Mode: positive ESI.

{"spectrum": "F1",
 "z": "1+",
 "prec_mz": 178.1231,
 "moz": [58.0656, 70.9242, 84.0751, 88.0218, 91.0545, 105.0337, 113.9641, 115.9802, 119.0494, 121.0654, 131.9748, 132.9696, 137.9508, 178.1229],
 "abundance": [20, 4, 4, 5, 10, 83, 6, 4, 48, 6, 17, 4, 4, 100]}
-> Composition C11H16NO+; not identified further. Confidence 1.00. RT = 114 s.
Assigned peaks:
- 58.0656 C3H8N+ (C8H8O lost)
- 91.0545 C7H7+ (C4H9NO lost)
- 105.0337 C7H5O+ (C4H11N lost)
- 119.0494 C8H7O+ (C3H9N lost)
- 121.0654 C8H9O+ (C3H7N lost)
- 178.1229 precursor
Possible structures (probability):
- 0.30 trimethyl(phenacyl)azanium, C[N+](C)(C)CC(=O)c1ccccc1 as [M]+
- 0.12 Rebemide, CCN(CC)C(=O)c1ccccc1 as [M+H]+
- 0.58 not listed

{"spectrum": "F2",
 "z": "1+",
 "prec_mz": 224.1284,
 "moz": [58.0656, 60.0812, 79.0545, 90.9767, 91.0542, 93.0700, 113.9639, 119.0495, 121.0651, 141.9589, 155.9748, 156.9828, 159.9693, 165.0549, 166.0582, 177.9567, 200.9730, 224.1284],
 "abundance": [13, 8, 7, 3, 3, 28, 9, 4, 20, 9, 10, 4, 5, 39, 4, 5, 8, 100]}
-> Composition C12H18NO3+; not identified further. Confidence 1.00. RT = 119 s.
Assigned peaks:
- 58.0656 C3H8N+ (C9H10O3 lost)
- 60.0812 C3H10N+ (C9H8O3 lost)
- 79.0545 C6H7+ (C6H11NO3 lost)
- 91.0542 C7H7+ (C5H11NO3 lost)
- 93.0700 C7H9+ (C5H9NO3 lost)
- 119.0495 C8H7O+ (C4H11NO2 lost)
- 121.0651 C8H9O+ (C4H9NO2 lost)
- 165.0549 C9H9O3+ (C3H9N lost)
- 224.1284 precursor

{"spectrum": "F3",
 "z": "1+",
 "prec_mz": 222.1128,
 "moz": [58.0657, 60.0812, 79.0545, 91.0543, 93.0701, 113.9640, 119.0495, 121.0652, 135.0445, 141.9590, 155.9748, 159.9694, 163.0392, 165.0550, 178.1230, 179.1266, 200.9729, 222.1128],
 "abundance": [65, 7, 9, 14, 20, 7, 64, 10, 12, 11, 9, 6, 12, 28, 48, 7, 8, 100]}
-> Composition C12H16NO3+; not identified further. Confidence 1.00. RT = 120 s.
Assigned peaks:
- 58.0657 C3H8N+ (C9H8O3 lost)
- 60.0812 C3H10N+ (C9H6O3 lost)
- 79.0545 C6H7+ (C6H9NO3 lost)
- 91.0543 C7H7+ (C5H9NO3 lost)
- 93.0701 C7H9+ (C5H7NO3 lost)
- 119.0495 C8H7O+ (C4H9NO2 lost)
- 121.0652 C8H9O+ (C4H7NO2 lost)
- 135.0445 C8H7O2+ (C4H9NO lost)
- 163.0392 C9H7O3+ (C3H9N lost)
- 165.0550 C9H9O3+ (C3H7N lost)
- 178.1230 C11H16NO+ (CO2 lost)
- 222.1128 precursor

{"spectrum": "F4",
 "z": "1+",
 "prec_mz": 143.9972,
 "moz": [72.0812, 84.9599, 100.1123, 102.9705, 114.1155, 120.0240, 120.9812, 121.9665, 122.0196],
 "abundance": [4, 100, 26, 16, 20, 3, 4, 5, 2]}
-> Unassigned. RT = 124 s

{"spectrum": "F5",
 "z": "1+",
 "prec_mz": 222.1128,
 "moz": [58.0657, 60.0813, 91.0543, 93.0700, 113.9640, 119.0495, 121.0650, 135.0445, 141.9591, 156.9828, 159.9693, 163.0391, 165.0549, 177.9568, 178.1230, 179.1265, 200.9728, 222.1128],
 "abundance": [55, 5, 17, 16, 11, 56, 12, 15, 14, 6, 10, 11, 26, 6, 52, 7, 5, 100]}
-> Composition C12H16NO3+; not identified further. Confidence 1.00. RT = 133 s.
Assigned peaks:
- 58.0657 C3H8N+ (C9H8O3 lost)
- 60.0813 C3H10N+ (C9H6O3 lost)
- 91.0543 C7H7+ (C5H9NO3 lost)
- 93.0700 C7H9+ (C5H7NO3 lost)
- 119.0495 C8H7O+ (C4H9NO2 lost)
- 121.0650 C8H9O+ (C4H7NO2 lost)
- 135.0445 C8H7O2+ (C4H9NO lost)
- 163.0391 C9H7O3+ (C3H9N lost)
- 165.0549 C9H9O3+ (C3H7N lost)
- 178.1230 C11H16NO+ (CO2 lost)
- 222.1128 precursor

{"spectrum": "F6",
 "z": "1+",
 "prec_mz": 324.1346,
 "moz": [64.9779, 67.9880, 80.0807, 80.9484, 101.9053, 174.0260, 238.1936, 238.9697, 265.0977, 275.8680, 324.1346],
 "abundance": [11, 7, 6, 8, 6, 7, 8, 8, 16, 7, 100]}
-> Not annotated. RT = 136 s

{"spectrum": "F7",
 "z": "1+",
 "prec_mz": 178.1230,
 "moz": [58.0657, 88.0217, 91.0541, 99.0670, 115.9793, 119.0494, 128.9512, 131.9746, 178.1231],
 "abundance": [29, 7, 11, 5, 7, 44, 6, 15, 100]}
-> Composition C11H16NO+; not identified further. Confidence 0.99. RT = 137 s.
Assigned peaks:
- 58.0657 C3H8N+ (C8H8O lost)
- 91.0541 C7H7+ (C4H9NO lost)
- 119.0494 C8H7O+ (C3H9N lost)
- 178.1231 precursor
Possible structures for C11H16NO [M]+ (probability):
- 0.19 (2-formylphenyl)methyl-trimethylazanium, C[N+](C)(C)Cc1ccccc1C=O
- 0.09 [(E)-2-(4-hydroxyphenyl)ethenyl]-trimethylazanium, C[N+](C)(C)C=Cc1ccc(O)cc1
- 0.05 (3-formylphenyl)methyl-trimethylazanium, C[N+](C)(C)Cc1cccc(C=O)c1
- 0.04 trimethyl(phenacyl)azanium, C[N+](C)(C)CC(=O)c1ccccc1
- 0.63 not listed

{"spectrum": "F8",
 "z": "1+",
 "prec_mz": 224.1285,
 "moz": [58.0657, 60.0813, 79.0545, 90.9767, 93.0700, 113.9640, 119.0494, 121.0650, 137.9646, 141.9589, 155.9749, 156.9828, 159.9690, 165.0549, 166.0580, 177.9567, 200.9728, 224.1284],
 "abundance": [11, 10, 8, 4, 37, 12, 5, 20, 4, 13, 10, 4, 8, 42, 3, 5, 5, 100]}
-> Composition C12H18NO3+; not identified further. Confidence 1.00. RT = 143 s.
Assigned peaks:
- 58.0657 C3H8N+ (C9H10O3 lost)
- 60.0813 C3H10N+ (C9H8O3 lost)
- 79.0545 C6H7+ (C6H11NO3 lost)
- 93.0700 C7H9+ (C5H9NO3 lost)
- 119.0494 C8H7O+ (C4H11NO2 lost)
- 121.0650 C8H9O+ (C4H9NO2 lost)
- 165.0549 C9H9O3+ (C3H9N lost)
- 224.1284 precursor

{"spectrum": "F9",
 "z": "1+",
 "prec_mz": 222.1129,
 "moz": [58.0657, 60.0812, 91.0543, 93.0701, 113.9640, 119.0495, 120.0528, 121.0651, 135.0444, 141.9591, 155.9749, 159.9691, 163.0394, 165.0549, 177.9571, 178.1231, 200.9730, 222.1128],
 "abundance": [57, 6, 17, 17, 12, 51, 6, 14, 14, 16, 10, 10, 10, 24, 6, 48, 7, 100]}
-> Composition C12H16NO3+; not identified further. Confidence 1.00. RT = 144 s.
Assigned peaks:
- 58.0657 C3H8N+ (C9H8O3 lost)
- 60.0812 C3H10N+ (C9H6O3 lost)
- 91.0543 C7H7+ (C5H9NO3 lost)
- 93.0701 C7H9+ (C5H7NO3 lost)
- 119.0495 C8H7O+ (C4H9NO2 lost)
- 121.0651 C8H9O+ (C4H7NO2 lost)
- 135.0444 C8H7O2+ (C4H9NO lost)
- 163.0394 C9H7O3+ (C3H9N lost)
- 165.0549 C9H9O3+ (C3H7N lost)
- 178.1231 C11H16NO+ (CO2 lost)
- 222.1128 precursor

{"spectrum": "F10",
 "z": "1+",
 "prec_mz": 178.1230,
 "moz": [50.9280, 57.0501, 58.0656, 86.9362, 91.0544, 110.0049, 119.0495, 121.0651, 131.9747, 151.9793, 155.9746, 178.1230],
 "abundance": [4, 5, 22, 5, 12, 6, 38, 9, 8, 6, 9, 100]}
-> Composition C11H16NO+; not identified further. Confidence 1.00. RT = 147 s.
Assigned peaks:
- 58.0656 C3H8N+ (C8H8O lost)
- 91.0544 C7H7+ (C4H9NO lost)
- 119.0495 C8H7O+ (C3H9N lost)
- 121.0651 C8H9O+ (C3H7N lost)
- 178.1230 precursor
Possible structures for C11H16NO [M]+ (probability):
- 0.30 trimethyl(phenacyl)azanium, C[N+](C)(C)CC(=O)c1ccccc1
- 0.70 not listed

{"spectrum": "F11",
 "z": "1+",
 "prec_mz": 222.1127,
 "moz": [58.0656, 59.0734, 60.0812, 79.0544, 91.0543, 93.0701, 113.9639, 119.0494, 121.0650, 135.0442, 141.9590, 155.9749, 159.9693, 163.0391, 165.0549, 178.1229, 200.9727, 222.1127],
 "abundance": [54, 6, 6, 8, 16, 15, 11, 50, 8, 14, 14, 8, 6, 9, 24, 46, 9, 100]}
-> Composition C12H16NO3+; not identified further. Confidence 1.00. RT = 154 s.
Assigned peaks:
- 58.0656 C3H8N+ (C9H8O3 lost)
- 60.0812 C3H10N+ (C9H6O3 lost)
- 79.0544 C6H7+ (C6H9NO3 lost)
- 91.0543 C7H7+ (C5H9NO3 lost)
- 93.0701 C7H9+ (C5H7NO3 lost)
- 119.0494 C8H7O+ (C4H9NO2 lost)
- 121.0650 C8H9O+ (C4H7NO2 lost)
- 135.0442 C8H7O2+ (C4H9NO lost)
- 163.0391 C9H7O3+ (C3H9N lost)
- 165.0549 C9H9O3+ (C3H7N lost)
- 178.1229 C11H16NO+ (CO2 lost)
- 222.1127 precursor

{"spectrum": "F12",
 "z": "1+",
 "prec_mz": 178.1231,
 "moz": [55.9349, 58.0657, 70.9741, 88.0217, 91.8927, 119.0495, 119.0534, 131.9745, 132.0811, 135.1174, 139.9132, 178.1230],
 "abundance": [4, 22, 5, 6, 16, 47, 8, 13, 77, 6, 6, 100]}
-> Composition C11H16NO+; not identified further. Confidence 1.00. RT = 160 s.
Assigned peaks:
- 58.0657 C3H8N+ (C8H8O lost)
- 119.0495 C8H7O+ (C3H9N lost)
- 132.0811 C9H10N+ (C2H6O lost)
- 135.1174 C10H15+ (HNCO lost)
- 178.1230 precursor
Possible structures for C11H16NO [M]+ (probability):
- 0.40 trimethyl(phenacyl)azanium, C[N+](C)(C)CC(=O)c1ccccc1
- 0.27 (2-formylphenyl)methyl-trimethylazanium, C[N+](C)(C)Cc1ccccc1C=O
- 0.33 not listed

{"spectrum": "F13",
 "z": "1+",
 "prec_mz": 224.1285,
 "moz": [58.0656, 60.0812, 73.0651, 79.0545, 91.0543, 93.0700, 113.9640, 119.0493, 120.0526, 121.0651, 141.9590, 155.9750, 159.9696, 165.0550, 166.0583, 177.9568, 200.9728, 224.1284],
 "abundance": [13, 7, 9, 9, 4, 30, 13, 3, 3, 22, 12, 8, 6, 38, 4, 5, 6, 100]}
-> Composition C12H18NO3+; not identified further. Confidence 1.00. RT = 165 s.
Assigned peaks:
- 58.0656 C3H8N+ (C9H10O3 lost)
- 60.0812 C3H10N+ (C9H8O3 lost)
- 73.0651 C4H9O+ (C8H9NO2 lost)
- 79.0545 C6H7+ (C6H11NO3 lost)
- 91.0543 C7H7+ (C5H11NO3 lost)
- 93.0700 C7H9+ (C5H9NO3 lost)
- 119.0493 C8H7O+ (C4H11NO2 lost)
- 121.0651 C8H9O+ (C4H9NO2 lost)
- 165.0550 C9H9O3+ (C3H9N lost)
- 224.1284 precursor

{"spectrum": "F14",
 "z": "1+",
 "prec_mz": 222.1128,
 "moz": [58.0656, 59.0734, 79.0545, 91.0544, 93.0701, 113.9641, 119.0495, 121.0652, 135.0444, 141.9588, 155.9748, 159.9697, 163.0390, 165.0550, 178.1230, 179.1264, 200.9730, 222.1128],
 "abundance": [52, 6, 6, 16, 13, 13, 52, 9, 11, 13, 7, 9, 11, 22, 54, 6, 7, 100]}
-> Composition C12H16NO3+; not identified further. Confidence 1.00. RT = 166 s.
Assigned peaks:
- 58.0656 C3H8N+ (C9H8O3 lost)
- 79.0545 C6H7+ (C6H9NO3 lost)
- 91.0544 C7H7+ (C5H9NO3 lost)
- 93.0701 C7H9+ (C5H7NO3 lost)
- 119.0495 C8H7O+ (C4H9NO2 lost)
- 121.0652 C8H9O+ (C4H7NO2 lost)
- 135.0444 C8H7O2+ (C4H9NO lost)
- 163.0390 C9H7O3+ (C3H9N lost)
- 165.0550 C9H9O3+ (C3H7N lost)
- 178.1230 C11H16NO+ (CO2 lost)
- 222.1128 precursor

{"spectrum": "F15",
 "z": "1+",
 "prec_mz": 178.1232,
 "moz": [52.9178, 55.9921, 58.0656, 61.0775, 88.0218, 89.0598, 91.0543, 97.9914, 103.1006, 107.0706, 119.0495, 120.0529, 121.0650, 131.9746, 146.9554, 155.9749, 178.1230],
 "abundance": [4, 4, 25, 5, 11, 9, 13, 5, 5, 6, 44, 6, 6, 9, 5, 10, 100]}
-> Composition C11H16NO+; not identified further. Confidence 1.00. RT = 173 s.
Assigned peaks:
- 58.0656 C3H8N+ (C8H8O lost)
- 91.0543 C7H7+ (C4H9NO lost)
- 119.0495 C8H7O+ (C3H9N lost)
- 121.0650 C8H9O+ (C3H7N lost)
- 178.1230 precursor
Possible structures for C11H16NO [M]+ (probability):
- 0.26 trimethyl(phenacyl)azanium, C[N+](C)(C)CC(=O)c1ccccc1
- 0.26 (2-formylphenyl)methyl-trimethylazanium, C[N+](C)(C)Cc1ccccc1C=O
- 0.10 (3-formylphenyl)methyl-trimethylazanium, C[N+](C)(C)Cc1cccc(C=O)c1
- 0.06 (4-formylphenyl)methyl-trimethylazanium, C[N+](C)(C)Cc1ccc(C=O)cc1
- 0.32 not listed

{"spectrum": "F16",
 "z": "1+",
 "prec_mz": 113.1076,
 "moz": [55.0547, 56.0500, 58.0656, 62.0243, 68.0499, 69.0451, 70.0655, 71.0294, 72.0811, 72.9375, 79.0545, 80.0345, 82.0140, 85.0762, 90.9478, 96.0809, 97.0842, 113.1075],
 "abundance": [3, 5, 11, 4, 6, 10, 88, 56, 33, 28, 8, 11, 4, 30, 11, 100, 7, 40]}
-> Composition C6H13N2+; not identified further. Confidence 1.00. RT = 181 s.
Assigned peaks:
- 56.0500 C3H6N+ (C3H7N lost)
- 58.0656 C3H8N+ (C3H5N lost)
- 68.0499 C4H6N+ (C2H7N lost)
- 69.0451 C3H5N2+ (C3H8 lost)
- 70.0655 C4H8N+ (C2H5N lost)
- 72.0811 C4H10N+ (C2H3N lost)
- 85.0762 C4H9N2+ (C2H4 lost)
- 96.0809 C6H10N+ (NH3 lost)
- 113.1075 precursor

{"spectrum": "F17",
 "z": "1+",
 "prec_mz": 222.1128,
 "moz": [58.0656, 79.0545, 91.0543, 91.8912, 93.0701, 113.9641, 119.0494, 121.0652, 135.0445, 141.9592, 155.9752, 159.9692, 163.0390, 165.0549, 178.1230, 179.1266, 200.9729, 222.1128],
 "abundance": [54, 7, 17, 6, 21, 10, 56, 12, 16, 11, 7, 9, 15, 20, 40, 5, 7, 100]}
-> Composition C12H16NO3+; not identified further. Confidence 1.00. RT = 187 s.
Assigned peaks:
- 58.0656 C3H8N+ (C9H8O3 lost)
- 79.0545 C6H7+ (C6H9NO3 lost)
- 91.0543 C7H7+ (C5H9NO3 lost)
- 93.0701 C7H9+ (C5H7NO3 lost)
- 119.0494 C8H7O+ (C4H9NO2 lost)
- 121.0652 C8H9O+ (C4H7NO2 lost)
- 135.0445 C8H7O2+ (C4H9NO lost)
- 163.0390 C9H7O3+ (C3H9N lost)
- 165.0549 C9H9O3+ (C3H7N lost)
- 178.1230 C11H16NO+ (CO2 lost)
- 222.1128 precursor

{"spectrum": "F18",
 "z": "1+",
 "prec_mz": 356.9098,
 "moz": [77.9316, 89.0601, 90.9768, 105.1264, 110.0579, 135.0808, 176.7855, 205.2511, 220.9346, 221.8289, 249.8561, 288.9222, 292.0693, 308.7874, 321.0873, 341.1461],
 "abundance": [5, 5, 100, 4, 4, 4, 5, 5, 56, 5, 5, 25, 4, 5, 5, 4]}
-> No annotation. RT = 188 s

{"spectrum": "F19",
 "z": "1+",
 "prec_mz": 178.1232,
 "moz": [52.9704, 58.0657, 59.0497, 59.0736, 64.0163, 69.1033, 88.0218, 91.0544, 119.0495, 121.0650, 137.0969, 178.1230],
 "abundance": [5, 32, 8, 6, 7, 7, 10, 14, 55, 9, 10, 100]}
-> Composition C11H16NO+; not identified further. Confidence 1.00. RT = 195 s.
Assigned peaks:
- 58.0657 C3H8N+ (C8H8O lost)
- 59.0497 C3H7O+ (C8H9N lost)
- 91.0544 C7H7+ (C4H9NO lost)
- 119.0495 C8H7O+ (C3H9N lost)
- 121.0650 C8H9O+ (C3H7N lost)
- 137.0969 C9H13O+ (C2H3N lost)
- 178.1230 precursor
Possible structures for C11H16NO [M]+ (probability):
- 0.17 (3-formylphenyl)methyl-trimethylazanium, C[N+](C)(C)Cc1cccc(C=O)c1
- 0.17 (2-formylphenyl)methyl-trimethylazanium, C[N+](C)(C)Cc1ccccc1C=O
- 0.16 trimethyl(phenacyl)azanium, C[N+](C)(C)CC(=O)c1ccccc1
- 0.04 (4-formylphenyl)methyl-trimethylazanium, C[N+](C)(C)Cc1ccc(C=O)cc1
- 0.46 not listed

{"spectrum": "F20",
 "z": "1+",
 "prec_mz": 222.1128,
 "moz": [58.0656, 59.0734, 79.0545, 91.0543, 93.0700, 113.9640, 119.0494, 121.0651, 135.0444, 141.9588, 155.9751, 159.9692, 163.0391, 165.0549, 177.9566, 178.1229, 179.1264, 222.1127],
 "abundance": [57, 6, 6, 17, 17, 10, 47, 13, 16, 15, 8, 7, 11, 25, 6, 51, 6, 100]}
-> Composition C12H16NO3+; not identified further. Confidence 1.00. RT = 197 s.
Assigned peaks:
- 58.0656 C3H8N+ (C9H8O3 lost)
- 79.0545 C6H7+ (C6H9NO3 lost)
- 91.0543 C7H7+ (C5H9NO3 lost)
- 93.0700 C7H9+ (C5H7NO3 lost)
- 119.0494 C8H7O+ (C4H9NO2 lost)
- 121.0651 C8H9O+ (C4H7NO2 lost)
- 135.0444 C8H7O2+ (C4H9NO lost)
- 163.0391 C9H7O3+ (C3H9N lost)
- 165.0549 C9H9O3+ (C3H7N lost)
- 178.1229 C11H16NO+ (CO2 lost)
- 222.1127 precursor

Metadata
Organism or sample type: Homo sapiens
Instrument: Q Exactive
This injection: material: serum
Title: U19 T1000 Serum Untargeted Metabolomics
Tags: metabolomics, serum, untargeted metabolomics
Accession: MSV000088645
